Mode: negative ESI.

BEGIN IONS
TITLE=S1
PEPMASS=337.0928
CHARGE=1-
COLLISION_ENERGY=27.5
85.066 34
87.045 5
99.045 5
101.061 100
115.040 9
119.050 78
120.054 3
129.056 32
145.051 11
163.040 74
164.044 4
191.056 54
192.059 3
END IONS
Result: Ion C16H17O8-, likely [M-H]- of C16H18O8; structure open. Class: Cinnamic acids and derivatives.
Fragment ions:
m/z 85.066 C5H9O-
m/z 87.045 C4H7O2-
m/z 99.045 C5H7O2-
m/z 101.061 C5H9O2-
m/z 115.040 C5H7O3-
m/z 119.050 C8H7O-
m/z 129.056 C6H9O3-
m/z 145.051 C6H9O4-
m/z 163.040 C9H7O3-
m/z 191.056 C7H11O6-

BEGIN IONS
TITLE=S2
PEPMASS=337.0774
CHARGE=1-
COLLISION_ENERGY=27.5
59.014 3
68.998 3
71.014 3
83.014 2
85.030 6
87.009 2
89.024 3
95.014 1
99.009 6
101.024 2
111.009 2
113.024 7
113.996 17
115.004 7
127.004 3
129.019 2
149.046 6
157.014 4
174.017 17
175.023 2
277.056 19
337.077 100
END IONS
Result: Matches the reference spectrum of ascorbyl glucoside. Formula C12H18O11, ion [M-H]-, structure OC1=C(OC2OC(CO)C(O)C(O)C2O)C(=O)OC1C(O)CO. No standard was run, so an isomer is possible. Belongs to Lipids and lipid-like molecules > Fatty Acyls.
Fragment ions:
m/z 59.014 C2H3O2-
m/z 68.998 C3HO2-
m/z 71.014 C3H3O2-
m/z 83.014 C4H3O2-
m/z 85.030 C4H5O2-
m/z 87.009 C3H3O3-
m/z 89.024 C3H5O3-
m/z 95.014 C5H3O2-
m/z 99.009 C4H3O3-
m/z 101.024 C4H5O3-
m/z 111.009 C5H3O3-
m/z 113.024 C5H5O3-
m/z 113.996 C4H2O4-•
m/z 115.004 C4H3O4-
m/z 127.004 C5H3O4-
m/z 129.019 C5H5O4-
m/z 157.014 C6H5O5-
m/z 174.017 C6H6O6-•
m/z 277.056 C10H13O9-
m/z 337.077 C12H17O11- precursor

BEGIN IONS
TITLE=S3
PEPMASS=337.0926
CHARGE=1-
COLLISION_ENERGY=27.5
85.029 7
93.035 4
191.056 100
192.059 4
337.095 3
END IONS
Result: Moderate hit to 1,3,4-trihydroxy-5-[(E)-3-(4-hydroxyphenyl)prop-2-enoyl]oxycyclohexane-1-carboxylic acid, O=C(C=Cc1ccc(O)cc1)OC1CC(O)(C(=O)O)CC(O)C1O; C16H18O8 as [M-H]-. The formula is firmer than the structure. (Organic oxygen compounds > Organooxygen compounds).
Fragment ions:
m/z 93.035 C6H5O-
m/z 191.056 C7H11O6-
m/z 337.095 C16H17O8- precursor

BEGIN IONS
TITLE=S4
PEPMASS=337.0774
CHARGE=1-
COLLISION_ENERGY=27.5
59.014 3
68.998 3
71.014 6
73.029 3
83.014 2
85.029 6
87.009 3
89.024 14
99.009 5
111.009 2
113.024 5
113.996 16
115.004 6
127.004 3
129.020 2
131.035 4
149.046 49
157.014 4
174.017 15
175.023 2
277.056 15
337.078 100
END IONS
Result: The ion is C12H17O11-.
Fragment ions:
m/z 59.014 C2H3O2-
m/z 68.998 C3HO2-
m/z 71.014 C3H3O2-
m/z 73.029 C3H5O2-
m/z 85.029 C4H5O2-
m/z 87.009 C3H3O3-
m/z 89.024 C3H5O3-
m/z 99.009 C4H3O3-
m/z 111.009 C5H3O3-
m/z 113.024 C5H5O3-
m/z 113.996 C4H2O4-•
m/z 115.004 C4H3O4-
m/z 127.004 C5H3O4-
m/z 129.020 C5H5O4-
m/z 131.035 C5H7O4-
m/z 149.046 C5H9O5-
m/z 157.014 C6H5O5-
m/z 174.017 C6H6O6-•
m/z 277.056 C10H13O9-
m/z 337.078 C12H17O11- precursor

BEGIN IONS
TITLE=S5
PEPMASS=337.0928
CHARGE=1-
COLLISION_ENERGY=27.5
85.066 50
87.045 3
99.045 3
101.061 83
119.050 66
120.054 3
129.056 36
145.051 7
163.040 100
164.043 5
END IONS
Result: Ion C16H17O8-, likely [M-H]- of C16H18O8; structure open. Class: Cinnamic acids and derivatives.
Fragment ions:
m/z 85.066 C5H9O-
m/z 101.061 C5H9O2-
m/z 119.050 C8H7O-
m/z 129.056 C6H9O3-
m/z 145.051 C6H9O4-
m/z 163.040 C9H7O3-

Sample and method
Species named by the depositors: Erythrina variegata
Acquired on: Q Exactive
Title: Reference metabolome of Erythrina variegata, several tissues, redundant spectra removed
